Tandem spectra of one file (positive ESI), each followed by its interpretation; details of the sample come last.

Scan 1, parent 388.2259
81.0699;36,
95.0856;72 (C7H11+),
97.0107;98 (C5H5S+),
109.1014;21,
137.0423;81 (C8H9S+),
162.0217;30,
175.1483;23,
179.0490;69,
210.1855;999 (C13H24NO+ (loss of C5H10N2O3S)),
211.1885;60,
240.1960;33,
251.1467;151 (C15H23OS+ (loss of C3H11N3O3)),
268.1722;272 (C15H26NOS+ (loss of C3H8N2O3)),
285.1988;66 (C15H29N2OS+ (loss of C3H5NO3)),
296.1685;65 (C16H26NO2S+ (loss of C2H8N2O2)),
354.1743;28,
371.2021;28,
388.2272;330 (C18H34N3O4S+ (precursor))
Annotation: Best formula C18H33N3O4S as [M+H]+; not identified further. Eluted at 3.9 min.

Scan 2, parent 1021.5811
70.0655;655 (C4H8N+),
72.0810;348 (C4H10N+),
84.0447;127 (C4H6NO+),
84.0809;324 (C5H10N+),
86.0965;603 (C5H12N+),
101.0711;93 (C4H9N2O+),
110.0711;89,
120.0807;151 (C8H10N+),
129.1021;450 (C6H13N2O+),
130.0652;65 (C9H8N+),
138.0552;81 (C7H8NO2+),
148.0038;999,
324.6634;66,
397.2715;222,
486.2641;453,
504.2778;271,
522.2859;347,
851.4579;84 (C49H71O8S2+ (loss of C3H19N2NaO4))
Annotation: The ion is C52H90N2NaO12S2+. Class: Steroids and steroid derivatives. (p = 0.94). Eluted at 4.7 min.
Ranked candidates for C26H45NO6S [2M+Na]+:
- Taurodeoxycholic acid, CC(CCC(=O)NCCS(=O)(=O)O)C1CCC2C3CCC4CC(O)CCC4(C)C3CC(O)C12C: 0.30
- Taurochenodeoxycholic acid, CC(CCC(=O)NCCS(=O)(=O)O)C1CCC2C3C(O)CC4CC(O)CCC4(C)C3CCC12C: 0.05
- CC(CCC(=O)NCCS(=O)(=O)O)C1CCC2C1C(C)CC1C2C(O)CC2CC(O)CCC21C: 0.04
- something else: 0.61

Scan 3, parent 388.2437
70.0656;138 (C4H8N+),
72.0811;68 (C4H10N+),
84.0445;37,
84.0810;75 (C5H10N+),
86.0965;999 (C5H12N+),
102.0550;77 (C4H8NO2+),
120.0810;26,
129.1023;93 (C6H13N2O+),
130.0656;23,
146.1177;251 (C7H16NO2+),
197.1286;171 (C10H17N2O2+ (loss of C8H17NO4)),
215.1394;327 (C10H19N2O3+ (loss of C8H15NO3)),
225.1242;22,
243.1333;122 (C11H19N2O4+ (loss of C7H15NO2)),
244.1378;22,
245.1285;27,
257.1483;120
Annotation: Likely formula C18H33N3O6 ([M+H]+, ion C18H34N3O6+). Class: Polypeptides. (p = 0.99). Eluted at 3.2 min.

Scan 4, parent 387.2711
60.0560;139,
70.0654;718 (C4H8N+),
72.0811;210 (C4H10N+),
84.0444;156 (C4H6NO+),
84.0809;218 (C5H10N+),
86.0964;357 (C5H12N+),
112.0869;184 (C5H10N3+),
129.0658;108 (C5H9N2O2+),
129.1022;233 (C6H13N2O+),
141.1021;104 (C7H13N2O+),
157.1081;101 (C6H13N4O+),
169.0970;107 (C8H13N2O2+),
169.1337;172 (C9H17N2O+),
211.1553;269 (C10H19N4O+ (loss of C7H16N2O3)),
257.1602;111 (C11H21N4O3+ (loss of C6H14N2O)),
274.1868;228 (C11H24N5O3+ (loss of C6H11NO)),
370.2475;130,
387.2710;999 (C17H35N6O4+ (precursor))
Annotation: Likely formula C17H34N6O4 ([M+H]+, ion C17H35N6O4+). Class: Polypeptides. (p = 0.98). Eluted at 0.6 min.

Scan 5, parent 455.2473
55.9591;55,
70.0654;354 (C4H8N+),
72.0811;108 (C4H10N+),
81.0528;66,
83.9332;54,
84.0809;129 (C5H10N+),
86.0963;88 (C5H12N+),
100.9294;59,
110.0716;66 (C5H8N3+),
129.1024;117 (C6H13N2O+),
136.0762;105 (C8H10NO+),
455.2489;999 (C19H36N4NaO7+ (precursor))
Annotation: Likely formula C19H36N4O7 ([M+Na]+, ion C19H36N4NaO7+). Another ion of the same compound would help confirm this. (p = 0.92). Eluted at 1.2 min.

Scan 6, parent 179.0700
58.9955;22,
70.0654;31,
76.0218;173,
91.0542;41 (C7H7+ (loss of C3H4O3)),
116.0165;56,
119.0492;244 (C8H7O+ (loss of C2H4O2)),
137.0597;999 (C8H9O2+ (loss of C2H2O)),
138.0630;47,
144.0113;21,
147.0440;126 (C9H7O2+ (loss of CH4O)),
151.0753;51 (C9H11O2+ (loss of CO)),
162.0220;34
Annotation: The ion is C10H11O3+. (p = 1.00). Eluted at 0.5 min.
Ranked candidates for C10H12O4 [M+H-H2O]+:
- 4Hydroxy3MEthoxyPhenylPropionic acid, COc1cc(CCC(=O)O)ccc1O: 0.28
- COc1ccc(CCC(=O)O)cc1O: 0.08
- something else: 0.64

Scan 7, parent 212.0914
69.0702;673 (C5H9+ (loss of C5H5NO4)),
70.0654;95 (C4H8N+ (loss of C6H6O4)),
72.0811;151 (C4H10N+ (loss of C6H4O4)),
73.0287;36,
73.0650;38,
85.0397;39,
86.0965;302,
97.0648;36,
98.0237;228 (C4H4NO2+ (loss of C6H10O2)),
110.0237;999 (C5H4NO2+ (loss of C5H10O2)),
113.0347;55,
113.1074;45,
124.0393;191 (C6H6NO2+ (loss of C4H8O2)),
141.1022;81,
166.0863;499 (C9H12NO2+ (loss of CH2O2)),
169.0971;52,
188.9247;48,
193.9301;52
Annotation: The ion is C10H14NO4+. Class: Carboxylic acids and derivatives. (p = 1.00). Eluted at 0.5 min.

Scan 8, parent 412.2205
70.0654;454 (C4H8N+),
72.0811;199 (C4H10N+),
84.0445;61 (C4H6NO+),
84.0809;85 (C5H10N+),
86.0965;519 (C5H12N+),
110.0713;104 (C5H8N3+),
120.0809;286 (C8H10N+),
127.0447;41,
129.1019;185 (C6H13N2O+),
145.0283;326 (C9H5O2+),
147.0439;284 (C9H7O2+),
150.9544;42,
177.0546;999 (C10H9O3+),
178.0580;177,
210.8129;42,
235.1436;340 (C13H19N2O2+ (loss of C8H12NNaO2)),
265.1538;94 (C14H21N2O3+ (loss of C7H10NNaO)),
412.2212;967 (C21H31N3NaO4+ (precursor))
Annotation: Likely formula C21H31N3O4 ([M+Na]+, ion C21H31N3NaO4+). Another ion of the same compound would help confirm this. (p = 0.93). Eluted at 3.5 min.

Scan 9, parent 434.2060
70.0654;224 (C4H8N+),
72.0810;280 (C4H10N+),
86.0965;999 (C5H12N+),
87.0552;114 (C3H7N2O+),
89.8904;56,
119.9078;58,
127.0505;57 (C5H7N2O2+),
129.1023;83 (C6H13N2O+),
136.0755;63 (C8H10NO+),
159.0901;67,
171.1133;63 (C8H15N2O2+),
264.1011;92 (C9H18N3O4S+ (loss of C8H14N2O2)),
271.0920;90 (C11H15N2O6+ (loss of C6H17N3S)),
286.1393;103 (C12H20N3O5+ (loss of C5H12N2OS))
Annotation: Likely formula C17H31N5O6S ([M+H]+, ion C17H32N5O6S+). Class: Polypeptides. (p = 0.97). Eluted at 1.2 min.
Ranked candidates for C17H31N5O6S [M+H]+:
- CSCCC(NC(=O)C(CC(N)=O)NC(=O)CNC(=O)C(N)CC(C)C)C(=O)O (in silico): 0.08
- CCC(C)C(N)C(=O)NCC(=O)NC(CC(N)=O)C(=O)NC(CCSC)C(=O)O (in silico): 0.03
- something else: 0.89

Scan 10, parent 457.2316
57.0340;45 (C3H5O+),
104.1070;310,
144.9122;57,
146.9816;575 (C2H5NaO4P+),
277.3003;61,
311.2582;95 (C19H35O3+ (loss of C2H4NaO4P)),
457.2329;999 (C21H39NaO7P+ (precursor))
Annotation: The ion is C21H39NaO7P+. Another ion of the same compound would help confirm this. (p = 0.96). Eluted at 5.7 min.

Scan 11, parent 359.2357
81.0697;62 (C6H9+),
86.0965;304 (C5H12N+),
116.0526;73 (C5H10NS+),
132.1020;76 (C6H14NO2+),
140.1075;85 (C8H14NO+),
142.1590;101 (C9H20N+),
145.1628;57,
172.0791;230 (C8H14NOS+ (loss of C10H21NO2)),
183.1201;64 (C11H19S+ (loss of C7H16N2O3)),
200.1467;999 (C11H22NS+ (loss of C7H13NO3)),
256.2268;131 (C15H30NO2+ (loss of C3H5NOS)),
342.2101;75 (C18H32NO3S+ (loss of NH3)),
359.2364;566 (C18H35N2O3S+ (precursor))
Annotation: Likely formula C18H34N2O3S ([M+H]+, ion C18H35N2O3S+). Class: Carboxylic acids and derivatives. (p = 0.97). Eluted at 6.2 min.
Ranked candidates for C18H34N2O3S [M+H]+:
- CCCCCCCCC1NC(C(=O)NC(C(=O)O)C(C)CC)CS1 (in silico): 0.18
- CCCCCCCCC1NC(C(=O)NC(CC(C)C)C(=O)O)CS1 (in silico): 0.03
- something else: 0.79

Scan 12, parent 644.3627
60.0447;75 (C2H6NO+),
70.0654;835 (C4H8N+),
72.0810;500 (C4H10N+),
84.0445;181 (C4H6NO+),
84.0809;323 (C5H10N+),
86.0965;999 (C5H12N+),
101.0711;82 (C4H9N2O+),
102.0550;46 (C4H8NO2+),
110.0712;250 (C5H8N3+),
120.0808;125 (C8H10N+),
129.1023;555 (C6H13N2O+),
136.0758;157 (C8H10NO+),
147.0758;44 (C5H11N2O3+),
157.0974;89 (C7H13N2O2+),
183.1494;42 (C10H19N2O+),
201.1238;122 (C9H17N2O3+),
229.1181;75 (C10H17N2O4+),
385.2094;75
Annotation: Likely formula C28H49N7O10 ([M+H]+, ion C28H50N7O10+). (p = 0.95). Eluted at 2.8 min.

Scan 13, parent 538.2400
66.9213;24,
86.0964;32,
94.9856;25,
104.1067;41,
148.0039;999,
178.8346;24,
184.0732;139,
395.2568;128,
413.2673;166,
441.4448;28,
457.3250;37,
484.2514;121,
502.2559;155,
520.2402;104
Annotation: No confident match or formula. Eluted at 5.0 min.

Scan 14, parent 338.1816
60.0561;257,
70.0654;736 (C4H8N+),
84.0808;34 (C5H10N+),
112.0869;196 (C5H10N3+),
115.0865;62 (C5H11N2O+),
116.0706;83 (C5H10NO2+),
130.0974;28,
136.0757;316 (C8H10NO+),
140.0818;65 (C6H10N3O+ (loss of C9H14N2O3)),
156.0656;35 (C7H10NO3+ (loss of C8H14N4O)),
157.1081;71 (C6H13N4O+ (loss of C9H11NO3)),
158.0924;121 (C6H12N3O2+ (loss of C9H12N2O2)),
175.1190;619 (C6H15N4O2+ (loss of C9H9NO2)),
206.0925;83 (C10H12N3O2+ (loss of C5H12N2O2)),
278.1497;61 (C14H20N3O3+ (loss of CH4N2O)),
279.1332;76 (C14H19N2O4+ (loss of CH5N3)),
321.1553;204 (C15H21N4O4+ (loss of NH3)),
338.1819;999 (C15H24N5O4+ (precursor))
Annotation: The ion is C15H24N5O4+. Class: Carboxylic acids and derivatives. (p = 1.00). Eluted at 0.3 min.

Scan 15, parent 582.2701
70.0654;999 (C4H8N+),
72.0811;553 (C4H10N+),
84.0444;278 (C4H6NO+),
84.0807;407 (C5H10N+),
86.0964;348 (C5H12N+),
102.0552;84 (C4H8NO2+),
104.0527;460 (C4H10NS+),
110.0713;272 (C5H8N3+),
113.0710;149 (C5H9N2O+),
115.0865;150 (C5H11N2O+),
120.0808;162 (C8H10N+),
129.0661;87 (C5H9N2O2+),
129.1022;561 (C6H13N2O+),
136.0755;93 (C8H10NO+),
251.1145;177 (C11H15N4O3+),
269.1240;372 (C11H17N4O4+),
286.1505;90 (C11H20N5O4+),
582.2717;487 (C25H40N7O7S+ (precursor))
Annotation: Likely formula C25H39N7O7S ([M+H]+, ion C25H40N7O7S+). Class: Polypeptides. (p = 0.98). Eluted at 2.3 min.
Ranked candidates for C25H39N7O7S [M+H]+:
- CSCCC(NC(=O)C(CCCNC(=N)N)NC(=O)C(N)CCC(=O)O)C(=O)NC(Cc1ccccc1)C(=O)O (in silico): 0.23
- something else: 0.77

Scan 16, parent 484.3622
93.9561;37,
95.0858;72 (C7H11+),
126.0217;84,
128.0174;61,
145.1011;62 (C11H13+),
148.0041;54,
159.1167;76 (C12H15+),
213.1648;85,
227.1796;59 (C17H23+),
228.1115;44,
255.2119;52,
395.2947;52 (C27H39O2+ (loss of H11NO4)),
395.7654;43,
413.3053;999 (C27H41O3+ (loss of H9NO3)),
414.3094;165,
431.3155;316 (C27H43O4+ (loss of 2 H2O + NH3))
Annotation: CC(CCCC(CO)C(=O)O)C1CCC2C3C(O)CC4CC(O)CCC4(C)C3CC(O)C12C or a close isomer (C27H46O6, [M+NH4]+). Class: Steroids and steroid derivatives. (p = 0.92). Eluted at 5.0 min.
Ranked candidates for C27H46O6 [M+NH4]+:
- CC(CCC(O)C(C)C(=O)O)C1CCC2C3C(O)CC4CC(O)CCC4(C)C3CC(O)C12C: 0.24
- CC(CCCC(CO)C(=O)O)C1CCC2C3C(O)CC4CC(O)CCC4(C)C3CC(O)C12C: 0.13
- CC(CC(O)CC(C)C1CCC2C3C(O)CC4CC(O)CCC4(C)C3CC(O)C12C)C(=O)O: 0.04
- CC(CCCC(C)C1CCC2C3C(O)CC4CC(O)C(O)CC4(C)C3CC(O)C12C)C(=O)O: 0.03
- something else: 0.56

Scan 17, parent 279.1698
70.0654;38,
72.0810;314 (C4H10N+),
86.0965;337 (C5H12N+ (loss of C10H11NO3)),
120.0807;999 (C8H10N+ (loss of C7H13NO3)),
121.0840;32,
132.1019;29,
166.0861;28,
180.1018;312 (C10H14NO2+ (loss of C5H9NO)),
279.1698;37 (C15H23N2O3+ (precursor))
Annotation: Likely formula C15H22N2O3 ([M+H]+, ion C15H23N2O3+). Class: Carboxylic acids and derivatives. (p = 0.86). Eluted at 2.8 min.

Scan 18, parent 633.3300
70.0655;934 (C4H8N+),
72.0810;418 (C4H10N+),
84.0444;246 (C4H6NO+),
84.0809;322 (C5H10N+),
86.0965;984 (C5H12N+),
102.0549;189 (C4H8NO2+),
110.0714;140 (C5H8N3+),
116.0706;306 (C5H10NO2+),
120.0808;999 (C8H10N+),
129.1022;348 (C6H13N2O+),
157.1337;350 (C8H17N2O+),
177.1024;639 (C10H13N2O+),
185.1285;445 (C9H17N2O2+),
205.0973;255 (C11H13N2O2+),
227.1028;408 (C10H15N2O4+),
242.1499;307 (C11H20N3O3+),
277.1177;131,
361.2230;125
Annotation: The ion is C27H46N8NaO8+. Another ion of the same compound would help confirm this. (p = 0.90). Eluted at 2.9 min.

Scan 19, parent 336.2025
70.0653;782 (C4H8N+),
72.0811;425 (C4H10N+),
74.0604;99 (C3H8NO+),
84.0443;133 (C4H6NO+),
84.0809;300 (C5H10N+),
86.0965;639 (C5H12N+),
110.0710;227 (C5H8N3+),
115.0864;95 (C5H11N2O+),
120.0807;999 (C8H10N+),
129.1024;295 (C6H13N2O+),
130.0863;226 (C6H12NO2+),
159.0920;116 (C10H11N2+ (loss of C6H15N3O3)),
159.1125;121 (C7H15N2O2+ (loss of C9H11N3O)),
160.0953;82,
172.1081;462 (C7H14N3O2+ (loss of C9H12N2O)),
190.0973;146 (C10H12N3O+ (loss of C6H14N2O2)),
280.3105;75,
336.2029;699 (C16H26N5O3+ (precursor))
Annotation: Likely formula C16H25N5O3 ([M+H]+, ion C16H26N5O3+). Class: Carboxylic acids and derivatives. (p = 0.96). Eluted at 0.7 min.
Ranked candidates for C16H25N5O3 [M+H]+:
- COC(=O)C(CCCNC(=N)N)NC(=O)C(N)Cc1ccccc1 (in silico): 0.12
- N=C(N)NCCCCC(NC(=O)C(N)Cc1ccccc1)C(=O)O (in silico): 0.06
- something else: 0.82

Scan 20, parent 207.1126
60.0448;116 (C2H6NO+ (loss of C9H9NO)),
70.0290;98 (C3H4NO+ (loss of C8H11NO)),
87.0554;738 (C3H7N2O+ (loss of C8H8O)),
88.0392;23,
105.0698;121 (C8H9+ (loss of C3H6N2O2)),
115.0542;22,
117.0698;79 (C9H9+ (loss of C2H6N2O2)),
119.0730;50,
120.0807;999 (C8H10N+ (loss of C3H5NO2)),
121.0842;49,
132.0811;83 (C9H10N+ (loss of C2H5NO2)),
133.0647;22,
134.0961;114 (C9H12N+ (loss of C2H3NO2)),
144.0808;953 (C10H10N+ (loss of CH5NO2)),
145.0845;46,
146.0963;64 (C10H12N+ (loss of CH3NO2)),
162.0914;787 (C10H12NO+ (loss of CH3NO)),
207.1128;360 (C11H15N2O2+ (precursor))
Annotation: The ion is C11H15N2O2+. (p = 0.99). Eluted at 0.6 min.

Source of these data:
Source: Mus musculus
Acquired on: Q Exactive
Preparation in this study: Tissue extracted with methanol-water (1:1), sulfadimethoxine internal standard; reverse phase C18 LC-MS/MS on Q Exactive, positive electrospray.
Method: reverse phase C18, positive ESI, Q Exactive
Material: stomach
Extract: methanol-water (1:1)
Study: ABX 3D Mouse Plates 1-16
